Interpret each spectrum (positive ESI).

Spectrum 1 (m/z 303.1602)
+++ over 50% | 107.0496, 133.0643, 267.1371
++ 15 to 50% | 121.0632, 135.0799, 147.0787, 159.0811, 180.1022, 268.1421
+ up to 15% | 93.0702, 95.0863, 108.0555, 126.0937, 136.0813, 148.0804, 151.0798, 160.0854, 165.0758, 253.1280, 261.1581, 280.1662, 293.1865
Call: Composition C18H23O4+; not identified further. This ion alone may not settle the call. Observed at 3.4 min.
Peaks:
- 93.0702 C7H9+
- 95.0863 C7H11+
- 107.0496 C7H7O+
- 133.0643 C9H9O+
- 135.0799 C9H11O+
- 159.0811 C11H11O+
- 267.1371 C18H19O2+ loss of 2 H2O

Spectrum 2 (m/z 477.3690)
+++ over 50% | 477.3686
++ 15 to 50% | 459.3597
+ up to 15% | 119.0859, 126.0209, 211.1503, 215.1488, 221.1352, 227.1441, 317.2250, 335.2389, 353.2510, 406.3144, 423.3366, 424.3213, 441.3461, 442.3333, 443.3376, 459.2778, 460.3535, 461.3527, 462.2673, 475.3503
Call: Likely formula C28H48N2O4 ([M+H]+, ion C28H49N2O4+). Class: Steroids and steroid derivatives. Observed at 3.6 min.
Peaks:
- 119.0859 C9H11+
- 227.1441 C16H19O+
- 423.3366 C28H43N2O+ loss of 3 H2O
- 424.3213 C28H42NO2+ loss of 2 H2O + NH3
- 441.3461 C28H45N2O2+ loss of 2 H2O
- 442.3333 C28H44NO3+ loss of H2O + NH3
- 459.3597 C28H47N2O3+ loss of H2O
- 477.3686 precursor
Candidates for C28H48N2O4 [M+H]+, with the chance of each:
- 14% CC(CCC(=O)NCCCCN)C1CCC2C3C(=O)CC4CC(O)CCC4(C)C3CC(O)C12C (in silico)
- 86% something else

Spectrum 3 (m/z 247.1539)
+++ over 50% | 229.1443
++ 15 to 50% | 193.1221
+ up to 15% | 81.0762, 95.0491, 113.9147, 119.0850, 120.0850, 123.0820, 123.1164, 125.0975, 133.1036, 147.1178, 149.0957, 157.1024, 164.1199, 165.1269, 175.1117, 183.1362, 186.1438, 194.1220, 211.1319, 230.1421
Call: Likely formula C12H22O5 ([M+H]+, ion C12H23O5+). Observed at 3.0 min.
Peaks:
- 95.0491 C6H7O+
- 119.0850 C9H11+
- 123.1164 C9H15+
- 147.1178 C11H15+
- 165.1269 C11H17O+ loss of CH6O4
- 175.1117 C12H15O+ loss of H8O4
- 193.1221 C12H17O2+ loss of 3 H2O
- 229.1443 C12H21O4+ loss of H2O
Candidates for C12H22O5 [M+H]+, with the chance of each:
- 30% 3-hydroxydodecanedioic acid, O=C(O)CCCCCCCCC(O)CC(=O)O
- 5% 6-hydroxydodecanedioic acid, O=C(O)CCCCCC(O)CCCCC(=O)O
- 5% 5-hydroxydodecanedioic acid, O=C(O)CCCCCCC(O)CCCC(=O)O
- 5% 4-hydroxydodecanedioic acid, O=C(O)CCCCCCCC(O)CCC(=O)O (in silico)
- 55% something else

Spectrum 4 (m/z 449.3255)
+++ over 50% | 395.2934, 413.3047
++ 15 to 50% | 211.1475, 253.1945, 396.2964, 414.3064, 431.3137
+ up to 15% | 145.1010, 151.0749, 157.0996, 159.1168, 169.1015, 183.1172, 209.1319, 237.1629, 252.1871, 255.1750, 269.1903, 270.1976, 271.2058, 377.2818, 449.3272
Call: Composition C27H45O5+; not identified further. Class: Steroids and steroid derivatives. Observed at 4.2 min.
Peaks:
- 145.1010 C11H13+
- 151.0749 C9H11O2+
- 159.1168 C12H15+
- 169.1015 C13H13+
- 183.1172 C14H15+
- 209.1319 C16H17+
- 211.1475 C16H19+
- 237.1629 C18H21+
- 270.1976 C19H26O+•
- 271.2058 C19H27O+
- 395.2934 C27H39O2+ loss of 3 H2O
- 413.3047 C27H41O3+ loss of 2 H2O
- 449.3272 precursor
Candidates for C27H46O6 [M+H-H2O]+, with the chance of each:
- 10% CC(CCCC(C)C1C(O)CC2C3C(O)CC4CC(O)CCC4(C)C3CC(O)C21C)C(=O)O
- 90% something else

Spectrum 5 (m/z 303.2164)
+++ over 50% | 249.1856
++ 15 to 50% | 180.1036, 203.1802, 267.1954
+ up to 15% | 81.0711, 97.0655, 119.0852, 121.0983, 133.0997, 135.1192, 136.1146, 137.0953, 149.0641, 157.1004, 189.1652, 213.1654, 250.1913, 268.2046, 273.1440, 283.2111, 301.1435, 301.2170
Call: Composition C16H31O5+; not identified further. Observed at 4.6 min.
Peaks:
- 97.0655 C6H9O+
- 119.0852 C9H11+
- 137.0953 C9H13O+
- 157.1004 C12H13+
- 203.1802 C15H23+
- 249.1856 C16H25O2+ loss of 3 H2O
- 267.1954 C16H27O3+ loss of 2 H2O

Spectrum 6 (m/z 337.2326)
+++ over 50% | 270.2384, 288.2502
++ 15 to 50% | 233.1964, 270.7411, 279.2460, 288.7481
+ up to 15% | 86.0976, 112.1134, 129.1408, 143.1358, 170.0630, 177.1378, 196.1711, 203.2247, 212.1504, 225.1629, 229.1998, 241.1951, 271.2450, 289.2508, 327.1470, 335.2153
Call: No annotation. Observed at 3.3 min.

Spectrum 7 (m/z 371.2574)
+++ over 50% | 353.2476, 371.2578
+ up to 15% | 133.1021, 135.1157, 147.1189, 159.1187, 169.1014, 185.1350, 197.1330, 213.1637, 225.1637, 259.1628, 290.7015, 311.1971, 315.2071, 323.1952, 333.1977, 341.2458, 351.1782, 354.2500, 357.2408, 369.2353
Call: Composition C24H35O3+; not identified further. Observed at 3.9 min.
Peaks:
- 133.1021 C10H13+
- 169.1014 C13H13+
- 197.1330 C15H17+
- 213.1637 C16H21+
- 225.1637 C17H21+
- 353.2476 C24H33O2+ loss of H2O
- 371.2578 precursor

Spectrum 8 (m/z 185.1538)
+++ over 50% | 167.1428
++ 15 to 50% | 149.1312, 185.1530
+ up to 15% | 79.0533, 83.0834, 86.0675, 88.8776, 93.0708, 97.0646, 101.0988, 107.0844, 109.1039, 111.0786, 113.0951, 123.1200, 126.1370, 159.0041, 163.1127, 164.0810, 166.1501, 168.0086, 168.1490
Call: Likely formula C11H20O2 ([M+H]+, ion C11H21O2+). Observed at 4.4 min.
Peaks:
- 93.0708 C7H9+ loss of C4H12O2
- 97.0646 C6H9O+ loss of C5H12O
- 167.1428 C11H19O+ loss of H2O
- 185.1530 precursor

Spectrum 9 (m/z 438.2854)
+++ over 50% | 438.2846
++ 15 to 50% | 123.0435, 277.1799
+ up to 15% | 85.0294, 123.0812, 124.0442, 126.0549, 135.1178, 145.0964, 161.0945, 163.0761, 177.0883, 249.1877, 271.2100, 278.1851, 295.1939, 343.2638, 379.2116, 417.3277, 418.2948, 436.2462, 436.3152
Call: Lipid: CAR 17:4;O2 (C24H39NO6, [M+H]+). Observed at 4.4 min.
Peaks:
- 85.0294 C4H5O2+
- 123.0435 C7H7O2+
- 123.0812 C8H11O+
- 126.0549 C6H8NO2+
- 135.1178 C10H15+
- 163.0761 C10H11O2+
- 277.1799 C17H25O3+
- 343.2638 C23H35O2+ loss of CH5NO4
- 379.2116 C21H31O6+ loss of C3H9N
- 438.2846 precursor

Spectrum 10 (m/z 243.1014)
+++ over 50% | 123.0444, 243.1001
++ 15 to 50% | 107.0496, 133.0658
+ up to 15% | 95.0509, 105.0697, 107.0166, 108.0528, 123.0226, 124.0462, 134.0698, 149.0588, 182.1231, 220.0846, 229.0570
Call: Neutral formula C15H14O3 ([M+H]+); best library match Equol, SMILES Oc1ccc(C2COc3cc(O)ccc3C2)cc1. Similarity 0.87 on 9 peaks. Observed at 4.0 min.
Peaks:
- 105.0697 C8H9+
- 107.0496 C7H7O+ hydroxybenzyl
- 123.0444 C7H7O2+
- 133.0658 C9H9O+
- 149.0588 C9H9O2+ loss of C6H6O
- 243.1001 precursor

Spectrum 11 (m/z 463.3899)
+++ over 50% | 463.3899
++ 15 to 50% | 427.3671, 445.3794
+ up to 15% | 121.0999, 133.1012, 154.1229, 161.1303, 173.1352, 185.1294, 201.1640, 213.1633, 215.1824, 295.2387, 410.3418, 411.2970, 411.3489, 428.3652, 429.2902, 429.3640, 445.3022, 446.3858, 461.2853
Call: Likely formula C28H50N2O3 ([M+H]+, ion C28H51N2O3+). Observed at 4.8 min.
Peaks:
- 133.1012 C10H13+
- 154.1229 C9H16NO+
- 185.1294 C9H17N2O2+
- 201.1640 C15H21+
- 213.1633 C16H21+
- 295.2387 C17H31N2O2+
- 410.3418 C28H44NO+ loss of 2 H2O + NH3
- 427.3671 C28H47N2O+ loss of 2 H2O
- 445.3794 C28H49N2O2+ loss of H2O
- 446.3858 C28H50N2O2+•
- 463.3899 precursor

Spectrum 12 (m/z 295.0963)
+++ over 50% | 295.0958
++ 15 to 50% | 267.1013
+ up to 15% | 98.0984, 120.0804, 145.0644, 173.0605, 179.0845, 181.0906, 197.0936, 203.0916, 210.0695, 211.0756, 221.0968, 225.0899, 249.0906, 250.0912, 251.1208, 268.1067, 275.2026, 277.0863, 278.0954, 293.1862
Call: Composition C18H15O4+; not identified further. Observed at 3.0 min.
Peaks:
- 145.0644 C10H9O+
- 173.0605 C11H9O2+
- 211.0756 C14H11O2+ loss of C4H4O2
- 221.0968 C16H13O+ loss of C2H2O3
- 249.0906 C17H13O2+ loss of CH2O2
- 267.1013 C17H15O3+ loss of CO
- 277.0863 C18H13O3+ loss of H2O
- 295.0958 precursor

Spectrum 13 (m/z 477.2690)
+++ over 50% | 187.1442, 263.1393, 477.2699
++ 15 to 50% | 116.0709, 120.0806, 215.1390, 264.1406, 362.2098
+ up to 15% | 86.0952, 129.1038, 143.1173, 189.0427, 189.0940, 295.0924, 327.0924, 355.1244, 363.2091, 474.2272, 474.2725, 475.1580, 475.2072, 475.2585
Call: Likely formula C24H36N4O6 ([M+H]+, ion C24H37N4O6+). Observed at 2.7 min.
Peaks:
- 116.0709 C5H10NO2+
- 120.0806 C8H10N+
- 143.1173 C7H15N2O+
- 187.1442 C9H19N2O2+
- 189.0427 C10H7NO3+•
- 215.1390 C10H19N2O3+
- 263.1393 C14H19N2O3+
- 295.0924 C13H15N2O6+
- 477.2699 precursor
Candidates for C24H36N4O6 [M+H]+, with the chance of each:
- 11% CCC(C)C(NC(=O)C(N)C(C)O)C(=O)NC(Cc1ccccc1)C(=O)N1CCCC1C(=O)O (in silico)
- 6% CC(C)CC(NC(=O)C(N)C(C)O)C(=O)NC(Cc1ccccc1)C(=O)N1CCCC1C(=O)O (in silico)
- 83% something else

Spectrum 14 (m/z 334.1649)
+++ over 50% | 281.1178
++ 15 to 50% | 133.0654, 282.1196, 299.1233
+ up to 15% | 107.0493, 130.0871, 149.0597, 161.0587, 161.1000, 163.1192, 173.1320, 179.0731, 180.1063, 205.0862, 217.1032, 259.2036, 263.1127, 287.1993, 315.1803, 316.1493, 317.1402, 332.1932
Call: Composition C18H24NO5+; not identified further. Observed at 2.8 min.
Peaks:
- 107.0493 C7H7O+
- 130.0871 C6H12NO2+
- 133.0654 C9H9O+
- 149.0597 C9H9O2+
- 173.1320 C13H17+
- 205.0862 C12H13O3+
- 281.1178 C18H17O3+ loss of 2 H2O + NH3

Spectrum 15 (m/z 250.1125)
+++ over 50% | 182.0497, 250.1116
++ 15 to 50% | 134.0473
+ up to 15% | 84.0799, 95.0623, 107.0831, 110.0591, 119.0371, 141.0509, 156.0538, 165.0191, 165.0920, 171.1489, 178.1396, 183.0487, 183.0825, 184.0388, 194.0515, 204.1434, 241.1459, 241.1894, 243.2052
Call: Unassigned. Observed at 4.1 min.

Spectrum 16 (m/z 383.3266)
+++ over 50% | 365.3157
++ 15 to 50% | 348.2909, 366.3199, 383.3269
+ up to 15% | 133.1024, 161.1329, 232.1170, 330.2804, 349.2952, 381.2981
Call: Likely formula C22H42N2O3 ([M+H]+, ion C22H43N2O3+). Observed at 4.9 min.
Peaks:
- 348.2909 C22H38NO2+ loss of H2O + NH3
- 365.3157 C22H41N2O2+ loss of H2O
- 383.3269 precursor

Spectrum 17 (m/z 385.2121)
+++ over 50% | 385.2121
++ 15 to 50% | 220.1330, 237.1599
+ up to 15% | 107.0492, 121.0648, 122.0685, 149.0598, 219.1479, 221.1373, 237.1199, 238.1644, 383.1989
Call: Composition C22H29N2O4+; not identified further. Observed at 3.2 min.
Peaks:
- 121.0648 C8H9O+
- 149.0598 C9H9O2+
- 220.1330 C13H18NO2+
- 237.1599 C13H21N2O2+
- 385.2121 precursor

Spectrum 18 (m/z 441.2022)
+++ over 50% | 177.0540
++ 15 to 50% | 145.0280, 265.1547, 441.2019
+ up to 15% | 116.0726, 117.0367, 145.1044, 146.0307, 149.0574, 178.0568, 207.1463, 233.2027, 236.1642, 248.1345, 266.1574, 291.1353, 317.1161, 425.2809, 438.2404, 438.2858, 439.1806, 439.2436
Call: [M+H]+ of C24H28N2O6: Diferuloyl putrescine, COc1cc(C=CC(=O)NCCCCNC(=O)C=Cc2ccc(O)c(OC)c2)ccc1O. Observed at 3.6 min.
Peaks:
- 145.0280 C9H5O2+
- 177.0540 C10H9O3+ feruloyl acylium
- 265.1547 C14H21N2O3+
- 441.2019 precursor
Candidates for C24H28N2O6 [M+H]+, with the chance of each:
- 91% Diferuloyl putrescine, COc1cc(C=CC(=O)NCCCCNC(=O)C=Cc2ccc(O)c(OC)c2)ccc1O
- 9% something else

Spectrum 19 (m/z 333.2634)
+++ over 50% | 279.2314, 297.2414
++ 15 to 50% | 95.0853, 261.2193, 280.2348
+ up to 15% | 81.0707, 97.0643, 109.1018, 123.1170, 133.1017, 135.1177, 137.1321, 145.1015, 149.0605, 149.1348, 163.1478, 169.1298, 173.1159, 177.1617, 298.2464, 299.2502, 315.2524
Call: Likely formula C18H36O5 ([M+H]+, ion C18H37O5+). Observed at 4.4 min.
Peaks:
- 81.0707 C6H9+
- 95.0853 C7H11+
- 97.0643 C6H9O+
- 109.1018 C8H13+
- 123.1170 C9H15+
- 133.1017 C10H13+
- 135.1177 C10H15+
- 137.1321 C10H17+
- 279.2314 C18H31O2+ loss of 3 H2O
- 315.2524 C18H35O4+ loss of H2O

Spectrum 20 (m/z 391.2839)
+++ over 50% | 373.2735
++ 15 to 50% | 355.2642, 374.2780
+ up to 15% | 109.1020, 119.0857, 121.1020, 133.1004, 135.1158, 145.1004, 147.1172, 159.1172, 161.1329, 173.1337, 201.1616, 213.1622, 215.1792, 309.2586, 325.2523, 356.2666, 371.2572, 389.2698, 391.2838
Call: Composition C24H39O4+; not identified further. Class: Steroids and steroid derivatives. Observed at 5.3 min.
Peaks:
- 109.1020 C8H13+
- 119.0857 C9H11+
- 121.1020 C9H13+
- 133.1004 C10H13+
- 145.1004 C11H13+
- 147.1172 C11H15+
- 159.1172 C12H15+
- 161.1329 C12H17+
- 215.1792 C16H23+
- 309.2586 C23H33+ loss of CH6O4
- 325.2523 C23H33O+ loss of CH6O3
- 355.2642 C24H35O2+ loss of 2 H2O
- 373.2735 C24H37O3+ loss of H2O
- 391.2838 precursor

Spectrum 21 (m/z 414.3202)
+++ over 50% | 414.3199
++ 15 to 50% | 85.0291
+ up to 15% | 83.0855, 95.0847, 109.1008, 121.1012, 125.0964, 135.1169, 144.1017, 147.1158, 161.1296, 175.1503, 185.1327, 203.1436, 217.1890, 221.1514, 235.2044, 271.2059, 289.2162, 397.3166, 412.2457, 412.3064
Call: CAR 16:1;O, C23H43NO5, [M+H]+; acylcarnitine by its class-specific fragments. Only the carbons, unsaturation and extra oxygens of the chain are known. Observed at 5.0 min.
Peaks:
- 83.0855 C6H11+
- 85.0291 C4H5O2+
- 95.0847 C7H11+
- 109.1008 C8H13+
- 121.1012 C9H13+
- 125.0964 C8H13O+
- 135.1169 C10H15+
- 144.1017 C7H14NO2+
- 185.1327 C14H17+
- 203.1436 C14H19O+
- 414.3199 precursor

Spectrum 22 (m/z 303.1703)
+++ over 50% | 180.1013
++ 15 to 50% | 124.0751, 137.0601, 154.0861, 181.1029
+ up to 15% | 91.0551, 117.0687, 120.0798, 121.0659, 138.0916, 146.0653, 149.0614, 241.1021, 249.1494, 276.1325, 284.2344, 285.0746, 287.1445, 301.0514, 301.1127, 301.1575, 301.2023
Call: Likely formula C17H22N2O3 ([M+H]+, ion C17H23N2O3+). Observed at 2.6 min.
Peaks:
- 91.0551 C7H7+
- 124.0751 C7H10NO+
- 137.0601 C8H9O2+
- 138.0916 C8H12NO+
- 154.0861 C8H12NO2+
- 180.1013 C10H14NO2+
- 249.1494 C15H21O3+ loss of C2H2N2

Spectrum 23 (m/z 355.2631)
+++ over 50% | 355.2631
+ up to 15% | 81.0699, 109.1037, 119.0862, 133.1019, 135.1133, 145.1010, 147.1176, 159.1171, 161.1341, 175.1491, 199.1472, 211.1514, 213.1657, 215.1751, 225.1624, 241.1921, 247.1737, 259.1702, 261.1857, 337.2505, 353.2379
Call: Composition C24H35O2+; not identified further. Possibly formed in the source. Observed at 5.3 min.
Peaks:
- 81.0699 C6H9+
- 119.0862 C9H11+
- 133.1019 C10H13+
- 145.1010 C11H13+
- 147.1176 C11H15+
- 159.1171 C12H15+
- 175.1491 C13H19+
- 199.1472 C15H19+
- 259.1702 C17H23O2+ loss of C7H12
- 261.1857 C17H25O2+ loss of C7H10
- 355.2631 precursor

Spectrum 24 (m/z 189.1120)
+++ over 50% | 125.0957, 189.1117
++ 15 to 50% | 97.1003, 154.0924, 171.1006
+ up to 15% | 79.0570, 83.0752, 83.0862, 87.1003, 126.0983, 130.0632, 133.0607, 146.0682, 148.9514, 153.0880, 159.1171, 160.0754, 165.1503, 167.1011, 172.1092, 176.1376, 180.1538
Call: Likely formula C9H16O4 ([M+H]+, ion C9H17O4+). Observed at 2.8 min.
Peaks:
- 83.0862 C6H11+
- 97.1003 C7H13+ loss of C2H4O4
- 125.0957 C8H13O+ loss of CH2O2 + H2O
- 189.1117 precursor
Candidates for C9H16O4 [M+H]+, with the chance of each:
- 10% Azelaic acid, O=C(O)CCCCCCCC(=O)O
- 90% something else

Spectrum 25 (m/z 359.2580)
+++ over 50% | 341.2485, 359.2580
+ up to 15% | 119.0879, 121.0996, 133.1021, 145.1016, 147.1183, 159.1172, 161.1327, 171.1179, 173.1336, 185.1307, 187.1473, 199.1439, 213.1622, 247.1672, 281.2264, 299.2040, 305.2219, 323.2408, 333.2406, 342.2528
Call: Composition C23H35O3+; not identified further. Observed at 4.0 min.
Peaks:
- 145.1016 C11H13+
- 159.1172 C12H15+
- 161.1327 C12H17+
- 341.2485 C23H33O2+ loss of H2O
- 359.2580 precursor
Candidates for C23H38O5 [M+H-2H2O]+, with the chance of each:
- 28% Norcholic acid, CC(CC(=O)O)C1CCC2C3C(O)CC4CC(O)CCC4(C)C3CC(O)C12C
- 72% something else

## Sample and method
Species: Mus musculus
MS platform: Bruker impact HD (Q-TOF)
Time: embryonic day 17.5
Material: cecum
Title: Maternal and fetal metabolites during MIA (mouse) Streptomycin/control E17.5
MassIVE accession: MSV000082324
